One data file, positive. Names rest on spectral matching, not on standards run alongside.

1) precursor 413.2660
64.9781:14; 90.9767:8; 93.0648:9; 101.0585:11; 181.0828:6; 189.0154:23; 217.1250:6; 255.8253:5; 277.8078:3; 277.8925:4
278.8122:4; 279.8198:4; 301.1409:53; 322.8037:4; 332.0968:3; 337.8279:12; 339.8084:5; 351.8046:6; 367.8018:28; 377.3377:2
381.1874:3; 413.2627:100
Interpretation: No annotation.

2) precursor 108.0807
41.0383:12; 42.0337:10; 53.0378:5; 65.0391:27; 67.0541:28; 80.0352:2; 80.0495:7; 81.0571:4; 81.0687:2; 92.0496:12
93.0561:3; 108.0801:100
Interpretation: [M+H]+, C7H9N, Cc1cccc(C)n1, 2,6-Dimethylpyridine [level 2].
Peak formulas, by exact mass: 41.0383: C3H5+ (loss of C4H5N) | 42.0337: C2H4N+ (loss of C5H6) | 65.0391: C5H5+ (loss of C2H5N) | 67.0541: C5H7+ (loss of C2H3N) | 80.0495: C5H6N+ (loss of C2H4) | 92.0496: C6H6N+ (loss of CH4) | 93.0561: C6H7N+• | 108.0801: C7H10N+ precursor

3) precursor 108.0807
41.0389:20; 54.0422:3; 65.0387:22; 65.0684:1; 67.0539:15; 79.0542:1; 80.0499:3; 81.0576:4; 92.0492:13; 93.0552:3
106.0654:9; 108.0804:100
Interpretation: Neutral formula C7H9N ([M+H]+); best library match 2,6-Dimethylpyridine, SMILES Cc1cccc(C)n1. No standard was run, so an isomer is possible.
Peak formulas, by exact mass: 41.0389: C3H5+ (loss of C4H5N) | 65.0387: C5H5+ (loss of C2H5N) | 67.0539: C5H7+ (loss of C2H3N) | 79.0542: C6H7+ (loss of CH3N) | 80.0499: C5H6N+ (loss of C2H4) | 92.0492: C6H6N+ (loss of CH4) | 108.0804: C7H10N+ precursor

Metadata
Species: Homo sapiens
MS platform: 6545 Q-TOF LC/MS
Study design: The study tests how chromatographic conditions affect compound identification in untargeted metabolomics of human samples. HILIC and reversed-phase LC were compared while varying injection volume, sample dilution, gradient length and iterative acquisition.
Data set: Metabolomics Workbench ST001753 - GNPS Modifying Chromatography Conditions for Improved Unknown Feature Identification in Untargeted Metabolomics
